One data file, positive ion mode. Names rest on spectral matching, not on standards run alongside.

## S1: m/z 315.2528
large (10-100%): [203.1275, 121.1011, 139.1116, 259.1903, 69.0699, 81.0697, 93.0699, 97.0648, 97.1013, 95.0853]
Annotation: Putatively Dibutyl sebacate (C18H34O4, [M+H]+): CCCCOC(=O)CCCCCCCCC(=O)OCCCC. (Fatty Acyls). It comes off at 69 s.
Assigned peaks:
  69.0699: C5H9+
  81.0697: C6H9+
  93.0699: C7H9+
  95.0853: C7H11+
  97.0648: C6H9O+
  97.1013: C7H13+
  121.1011: C9H13+ loss of C9H22O4
  139.1116: C9H15O+ loss of C9H20O3
  203.1275: C10H19O4+ loss of C8H16
  259.1903: C14H27O4+ (piece *OC(=O)CCCCCCCCC(=O)OCCCC)

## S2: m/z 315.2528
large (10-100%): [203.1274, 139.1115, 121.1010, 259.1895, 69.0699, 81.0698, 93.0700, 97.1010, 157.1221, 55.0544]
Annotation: Neutral formula C18H34O4 ([M+H]+); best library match Dibutyl sebacate, SMILES CCCCOC(=O)CCCCCCCCC(=O)OCCCC. It comes off at 72 s.
Assigned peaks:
  55.0544: C4H7+
  69.0699: C5H9+
  81.0698: C6H9+
  93.0700: C7H9+
  97.1010: C7H13+
  121.1010: C9H13+ loss of C9H22O4
  139.1115: C9H15O+ loss of C9H20O3
  157.1221: C9H17O2+ (piece *CCCCC(=O)OCCCC)
  203.1274: C10H19O4+ loss of C8H16
  259.1895: C14H27O4+ (piece *OC(=O)CCCCCCCCC(=O)OCCCC)

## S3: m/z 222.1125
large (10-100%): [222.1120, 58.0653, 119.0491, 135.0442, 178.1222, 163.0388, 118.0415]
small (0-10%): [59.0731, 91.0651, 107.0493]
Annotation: Ion formula C12H16NO3+; adduct and structure open. It comes off at 75 s.
Assigned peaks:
  58.0653: C3H8N+ loss of C9H8O3
  107.0493: C7H7O+ loss of C5H9NO2
  118.0415: C8H6O+•
  119.0491: C8H7O+ loss of C4H9NO2
  135.0442: C8H7O2+ loss of C4H9NO
  163.0388: C9H7O3+ loss of C3H9N
  178.1222: C11H16NO+ loss of CO2
  222.1120: C12H16NO3+ (precursor)

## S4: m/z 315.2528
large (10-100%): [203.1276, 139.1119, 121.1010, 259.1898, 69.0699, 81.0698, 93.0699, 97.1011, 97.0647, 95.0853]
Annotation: [M+H]+ of Dibutyl sebacate (C18H34O4); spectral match. CCCCOC(=O)CCCCCCCCC(=O)OCCCC. Compound class: Fatty Acyls. It comes off at 76 s.
Assigned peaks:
  69.0699: C5H9+
  81.0698: C6H9+
  93.0699: C7H9+
  95.0853: C7H11+
  97.0647: C6H9O+
  97.1011: C7H13+
  121.1010: C9H13+ loss of C9H22O4
  139.1119: C9H15O+ loss of C9H20O3
  203.1276: C10H19O4+ loss of C8H16
  259.1898: C14H27O4+ (piece *OC(=O)CCCCCCCCC(=O)OCCCC)

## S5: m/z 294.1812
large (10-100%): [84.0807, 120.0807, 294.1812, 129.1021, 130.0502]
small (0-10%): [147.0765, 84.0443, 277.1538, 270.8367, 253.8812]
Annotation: Likely formula C15H23N3O3 ([M+H]+, ion C15H24N3O3+). It comes off at 77 s.
Assigned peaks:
  84.0443: C4H6NO+
  84.0807: C5H10N+
  120.0807: C8H10N+ loss of C7H14N2O3
  129.1021: C6H13N2O+ loss of C9H11NO2
  130.0502: C5H8NO3+ loss of C10H16N2
  147.0765: C5H11N2O3+ loss of C10H13N
  277.1538: C15H21N2O3+ loss of NH3
  294.1812: C15H24N3O3+ (precursor)
Chance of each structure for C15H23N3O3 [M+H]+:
  0.47 Lysylphenylalanine, NCCCCC(N)C(=O)NC(Cc1ccccc1)C(=O)O
  0.11 phenylalanyllysine, NCCCCC(NC(=O)C(N)Cc1ccccc1)C(=O)O
  0.42 not listed

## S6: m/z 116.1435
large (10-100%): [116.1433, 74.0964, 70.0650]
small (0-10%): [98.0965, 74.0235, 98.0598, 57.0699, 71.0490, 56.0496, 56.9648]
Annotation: Likely formula C7H17N ([M+H]+, ion C7H18N+). Likely class: Organonitrogen compounds. It comes off at 78 s.
Assigned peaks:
  57.0699: C4H9+ loss of C3H9N
  74.0964: C4H12N+ loss of C3H6
  116.1433: C7H18N+ (precursor)
Chance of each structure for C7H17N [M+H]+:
  0.10 N,N-diethylpropan-2-amine, CCN(CC)C(C)C
  0.06 CCCN(CC)CC
  0.84 not listed

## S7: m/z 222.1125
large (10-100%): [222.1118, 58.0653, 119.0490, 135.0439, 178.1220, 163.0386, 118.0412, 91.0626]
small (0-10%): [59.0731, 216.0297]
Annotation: Ion formula C12H16NO3+; adduct and structure open. It comes off at 79 s.
Assigned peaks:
  58.0653: C3H8N+ loss of C9H8O3
  118.0412: C8H6O+•
  119.0490: C8H7O+ loss of C4H9NO2
  135.0439: C8H7O2+ loss of C4H9NO
  163.0386: C9H7O3+ loss of C3H9N
  178.1220: C11H16NO+ loss of CO2
  222.1118: C12H16NO3+ (precursor)

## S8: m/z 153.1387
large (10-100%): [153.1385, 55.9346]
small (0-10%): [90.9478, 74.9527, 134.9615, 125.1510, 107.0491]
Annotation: Unassigned. It comes off at 79 s.

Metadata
Species: Homo sapiens
Acquired on: Q Exactive
Clinical group: cystic fibrosis
Treatment: before Trikafta
Dataset: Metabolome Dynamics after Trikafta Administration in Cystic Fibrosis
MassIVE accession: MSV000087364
